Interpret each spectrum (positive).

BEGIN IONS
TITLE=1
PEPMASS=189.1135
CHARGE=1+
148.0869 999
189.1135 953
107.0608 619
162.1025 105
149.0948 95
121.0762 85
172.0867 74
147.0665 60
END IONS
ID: The ion is C10H13N4+. Eluted at 12.7 min.
Fragment ions: m/z 189.1135 precursor; m/z 172.0867 C10H10N3+; m/z 162.1025 C9H12N3+; m/z 148.0869 C8H10N3+; m/z 147.0665 C7H7N4+; m/z 121.0762 C7H9N2+; m/z 107.0608 C6H7N2+

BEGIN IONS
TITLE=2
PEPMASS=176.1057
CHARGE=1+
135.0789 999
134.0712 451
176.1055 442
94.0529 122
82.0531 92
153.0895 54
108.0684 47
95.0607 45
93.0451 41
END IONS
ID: No annotation. Eluted at 12.8 min.

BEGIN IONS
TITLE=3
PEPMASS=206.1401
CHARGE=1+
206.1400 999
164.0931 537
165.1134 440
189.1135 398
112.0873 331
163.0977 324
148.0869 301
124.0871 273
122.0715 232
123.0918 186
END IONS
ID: The ion is C10H16N5+. Eluted at 12.8 min.
Fragment ions: m/z 206.1400 precursor; m/z 189.1135 C10H13N4+; m/z 165.1134 C8H13N4+; m/z 164.0931 C7H10N5+; m/z 163.0977 C8H11N4+; m/z 148.0869 C8H10N3+; m/z 124.0871 C6H10N3+; m/z 123.0918 C7H11N2+; m/z 122.0715 C6H8N3+; m/z 112.0873 C5H10N3+

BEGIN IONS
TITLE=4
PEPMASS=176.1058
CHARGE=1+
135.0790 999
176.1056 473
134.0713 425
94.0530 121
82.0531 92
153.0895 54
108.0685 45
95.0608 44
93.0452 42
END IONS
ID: Unknown. Eluted at 12.9 min.

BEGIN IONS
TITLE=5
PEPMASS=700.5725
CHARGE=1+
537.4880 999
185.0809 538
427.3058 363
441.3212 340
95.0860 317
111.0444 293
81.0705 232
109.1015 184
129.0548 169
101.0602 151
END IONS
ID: Ion formula probably C40H78NO8+. Eluted at 13.0 min.
Fragment ions: m/z 537.4880 C34H65O4+; m/z 441.3212 C25H45O6+; m/z 427.3058 C24H43O6+; m/z 185.0809 C9H13O4+; m/z 129.0548 C6H9O3+; m/z 111.0444 C6H7O2+; m/z 109.1015 C8H13+; m/z 101.0602 C5H9O2+; m/z 95.0860 C7H11+; m/z 81.0705 C6H9+

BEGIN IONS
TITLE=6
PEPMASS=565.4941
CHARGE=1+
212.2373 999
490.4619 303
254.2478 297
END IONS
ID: Ion formula probably C34H65N2O4+. Eluted at 13.0 min.
Fragment ions: m/z 490.4619 C32H60NO2+; m/z 254.2478 C16H32NO+; m/z 212.2373 C14H30N+

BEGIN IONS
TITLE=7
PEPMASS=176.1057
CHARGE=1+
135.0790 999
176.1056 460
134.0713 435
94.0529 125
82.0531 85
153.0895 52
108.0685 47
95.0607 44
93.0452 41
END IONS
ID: Not annotated. Eluted at 13.0 min.

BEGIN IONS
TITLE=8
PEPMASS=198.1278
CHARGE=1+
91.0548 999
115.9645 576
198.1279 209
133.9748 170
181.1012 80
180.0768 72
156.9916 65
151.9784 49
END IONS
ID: The ion is C14H16N+. Class: Benzene and substituted derivatives. Eluted at 13.1 min.
Fragment ions: m/z 198.1279 precursor; m/z 181.1012 C14H13+; m/z 91.0548 C7H7+

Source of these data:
Species: Pseudo-nitzschia delicatissima
Instrument: Q Exactive
Sample metadata: extract: 20% methanol; method: Q Exactive, positive mode, top5 DDA; material: cell extract
Data set: Pseudonitzschia Cell Extracts 191228
Accession: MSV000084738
